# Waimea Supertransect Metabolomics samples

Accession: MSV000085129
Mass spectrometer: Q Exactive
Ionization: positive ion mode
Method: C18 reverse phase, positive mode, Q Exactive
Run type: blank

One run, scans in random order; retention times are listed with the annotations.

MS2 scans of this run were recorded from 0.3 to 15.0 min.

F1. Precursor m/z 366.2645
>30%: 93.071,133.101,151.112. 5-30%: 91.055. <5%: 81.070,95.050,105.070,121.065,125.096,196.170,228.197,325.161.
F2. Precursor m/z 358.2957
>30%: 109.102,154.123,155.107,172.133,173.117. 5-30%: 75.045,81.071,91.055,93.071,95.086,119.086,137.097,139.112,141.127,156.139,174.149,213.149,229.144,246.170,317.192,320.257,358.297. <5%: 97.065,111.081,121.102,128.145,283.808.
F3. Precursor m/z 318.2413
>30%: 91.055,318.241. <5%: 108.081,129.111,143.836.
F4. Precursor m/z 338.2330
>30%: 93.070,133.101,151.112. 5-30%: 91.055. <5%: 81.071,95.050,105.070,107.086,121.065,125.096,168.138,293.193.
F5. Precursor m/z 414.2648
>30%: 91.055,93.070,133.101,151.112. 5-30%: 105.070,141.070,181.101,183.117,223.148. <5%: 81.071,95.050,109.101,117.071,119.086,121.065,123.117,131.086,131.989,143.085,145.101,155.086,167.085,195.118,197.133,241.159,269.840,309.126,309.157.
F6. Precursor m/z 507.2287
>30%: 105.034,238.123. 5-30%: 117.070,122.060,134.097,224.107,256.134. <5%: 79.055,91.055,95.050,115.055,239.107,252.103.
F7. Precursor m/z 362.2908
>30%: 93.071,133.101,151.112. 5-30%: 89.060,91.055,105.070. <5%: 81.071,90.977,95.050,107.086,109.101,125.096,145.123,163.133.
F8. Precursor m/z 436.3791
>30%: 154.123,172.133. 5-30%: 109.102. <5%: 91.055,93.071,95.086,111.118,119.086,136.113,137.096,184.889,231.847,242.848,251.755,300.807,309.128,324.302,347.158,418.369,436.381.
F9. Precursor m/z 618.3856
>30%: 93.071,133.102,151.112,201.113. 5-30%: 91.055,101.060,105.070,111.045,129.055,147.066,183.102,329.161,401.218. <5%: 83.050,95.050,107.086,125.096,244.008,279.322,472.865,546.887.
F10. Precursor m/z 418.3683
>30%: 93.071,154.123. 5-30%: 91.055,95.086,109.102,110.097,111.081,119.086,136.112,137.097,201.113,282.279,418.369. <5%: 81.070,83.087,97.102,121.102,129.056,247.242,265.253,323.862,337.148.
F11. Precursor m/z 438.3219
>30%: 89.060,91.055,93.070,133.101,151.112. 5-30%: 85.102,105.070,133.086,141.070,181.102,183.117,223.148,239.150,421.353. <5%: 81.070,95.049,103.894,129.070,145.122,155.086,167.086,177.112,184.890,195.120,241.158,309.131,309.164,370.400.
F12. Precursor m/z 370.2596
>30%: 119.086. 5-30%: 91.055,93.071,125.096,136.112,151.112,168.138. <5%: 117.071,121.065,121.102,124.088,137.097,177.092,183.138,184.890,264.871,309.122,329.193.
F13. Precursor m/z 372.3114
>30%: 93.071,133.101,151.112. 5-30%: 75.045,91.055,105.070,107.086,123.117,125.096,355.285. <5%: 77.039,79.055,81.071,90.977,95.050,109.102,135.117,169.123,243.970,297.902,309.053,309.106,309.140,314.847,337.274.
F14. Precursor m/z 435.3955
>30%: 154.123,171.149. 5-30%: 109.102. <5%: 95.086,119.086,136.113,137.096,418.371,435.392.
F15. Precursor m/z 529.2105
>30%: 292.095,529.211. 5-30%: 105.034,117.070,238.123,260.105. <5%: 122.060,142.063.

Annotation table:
F1 (366.2645): Composition C21H36NO4+; not identified further. RT = 5.91 min.
Peaks: 91.055 = C7H7+; 93.071 = C7H9+; 105.070 = C8H9+; 125.096 = C8H13O+; 133.101 = C10H13+; 151.112 = C10H15O+
F2 (358.2957): Composition C20H40NO4+; not identified further. Confidence 0.93. RT = 6.44 min.
Peaks: 75.045 = C3H7O2+; 81.071 = C6H9+; 91.055 = C7H7+; 93.071 = C7H9+; 95.086 = C7H11+; 109.102 = C8H13+; 111.081 = C7H11O+; 119.086 = C9H11+; 121.102 = C9H13+; 137.097 = C9H13O+; 139.112 = C9H15O+; 141.127 = C9H17O+; 154.123 = C9H16NO+; 155.107 = C9H15O2+; 156.139 = C9H18NO+; 172.133 = C9H18NO2+ (C11H22O2 lost); 173.117 = C9H17O3+ (C11H23NO lost); 174.149 = C9H20NO2+ (C11H20O2 lost); 213.149 = C12H21O3+ (C8H19NO lost); 229.144 = C12H21O4+ (C8H19N lost); 358.297 = C20H40NO4+ (precursor)
F3 (318.2413): Composition C18H33NNaO2+; not identified further. This ion alone may not settle the call. RT = 6.20 min.
Peaks: 91.055 = C7H7+; 108.081 = C7H10N+; 318.241 = C18H33NNaO2+ (precursor)
F4 (338.2330): Composition C19H32NO4+; not identified further. RT = 5.89 min.
Peaks: 91.055 = C7H7+; 93.070 = C7H9+; 105.070 = C8H9+; 133.101 = C10H13+; 151.112 = C10H15O+ (C9H17NO3 lost)
F5 (414.2648): Ion formula probably C25H36NO4+. Confidence 0.86. RT = 7.17 min.
Peaks: 91.055 = C7H7+; 93.070 = C7H9+; 105.070 = C8H9+; 133.101 = C10H13+; 141.070 = C11H9+; 151.112 = C10H15O+; 181.101 = C14H13+; 183.117 = C14H15+; 223.148 = C17H19+ (C8H17NO4 lost)
F6 (507.2287): Putatively Asperphenamate (C32H30N2O4, [M+H]+): O=C(NC(COC(=O)C(Cc1ccccc1)NC(=O)c1ccccc1)Cc1ccccc1)c1ccccc1 A positional isomer or stereoisomer could give the same spectrum. (Carboxylic acids and derivatives). RT = 5.98 min.
Peaks: 79.055 = C6H7+ from *c1ccccc1; 91.055 = C7H7+ benzyl/tropylium; 95.050 = C6H7O+; 105.034 = C7H5O+ benzoyl; 115.055 = C9H7+; 117.070 = C9H9+; 122.060 = C7H8NO+ from *NC(=O)c1ccccc1; 134.097 = C9H12N+; 224.107 = C15H14NO+ from *C(Cc1ccccc1)NC(=O)c1ccccc1; 238.123 = C16H16NO+ from *CC(Cc1ccccc1)NC(=O)c1ccccc1; 239.107 = C16H15O2+; 252.103 = C16H14NO2+; 256.134 = C16H18NO2+
F7 (362.2908): Ion formula probably C19H40NO5+. Confidence 0.75. RT = 5.73 min.
Peaks: 91.055 = C7H7+; 93.071 = C7H9+; 105.070 = C8H9+; 133.101 = C10H13+; 151.112 = C10H15O+
F8 (436.3791): Ion C27H50NO3+, likely [M+H]+ of C27H49NO3; structure open. Confidence 0.93. RT = 9.27 min.
Peaks: 109.102 = C8H13+; 154.123 = C9H16NO+; 172.133 = C9H18NO2+; 436.381 = C27H50NO3+ (precursor)
F9 (618.3856): Ion C31H56NO11+, likely [M+NH4]+ of C31H52O11; structure open. Confidence 0.90. RT = 5.72 min.
Peaks: 91.055 = C7H7+; 93.071 = C7H9+; 101.060 = C5H9O2+; 105.070 = C8H9+; 111.045 = C6H7O2+; 129.055 = C6H9O3+; 133.102 = C10H13+; 147.066 = C6H11O4+; 151.112 = C10H15O+; 183.102 = C10H15O3+; 201.113 = C10H17O4+; 329.161 = C16H25O7+; 401.218 = C20H33O8+
F10 (418.3683): Ion formula probably C27H48NO2+. RT = 9.95 min.
Peaks: 91.055 = C7H7+; 93.071 = C7H9+; 95.086 = C7H11+; 109.102 = C8H13+; 110.097 = C7H12N+; 111.081 = C7H11O+; 119.086 = C9H11+; 136.112 = C9H14N+; 137.097 = C9H13O+; 154.123 = C9H16NO+; 282.279 = C18H36NO+ (C9H12O lost); 418.369 = C27H48NO2+ (precursor)
F11 (438.3219): Ion formula probably C25H44NO5+. Confidence 0.84. RT = 7.12 min.
Peaks: 85.102 = C6H13+; 91.055 = C7H7+; 93.070 = C7H9+; 105.070 = C8H9+; 133.101 = C10H13+; 141.070 = C11H9+; 151.112 = C10H15O+; 155.086 = C12H11+; 181.102 = C14H13+; 183.117 = C14H15+; 223.148 = C17H19+
F12 (370.2596): Composition C20H36NO5+; not identified further. RT = 6.52 min.
Peaks: 91.055 = C7H7+; 93.071 = C7H9+; 119.086 = C9H11+; 121.065 = C8H9O+; 125.096 = C8H13O+; 151.112 = C10H15O+; 168.138 = C10H18NO+
F13 (372.3114): Composition C21H42NO4+; not identified further. RT = 8.19 min.
Peaks: 75.045 = C3H7O2+; 91.055 = C7H7+; 93.071 = C7H9+; 105.070 = C8H9+; 107.086 = C8H11+; 123.117 = C9H15+; 125.096 = C8H13O+; 133.101 = C10H13+; 151.112 = C10H15O+; 355.285 = C21H39O4+ (NH3 lost)
F14 (435.3955): Composition C27H51N2O2+; not identified further. RT = 7.73 min.
Peaks: 109.102 = C8H13+; 154.123 = C9H16NO+; 171.149 = C9H19N2O+; 435.392 = C27H51N2O2+ (precursor)
F15 (529.2105): [M+Na]+, C32H30N2O4, c1(C(=O)NC(Cc2ccccc2)C(=O)OCC(Cc2ccccc2)NC(=O)c2ccccc2)ccccc1, Asperphenamate [level 2]. RT = 5.99 min.
Peaks: 105.034 = C7H5O+ benzoyl; 117.070 = C9H9+; 122.060 = C7H8NO+ from *NC(=O)c1ccccc1; 238.123 = C16H16NO+ from *CC(Cc1ccccc1)NC(=O)c1ccccc1; 260.105 = C16H15NNaO+; 292.095 = C16H15NNaO3+; 529.211 = C32H30N2NaO4+ (precursor)
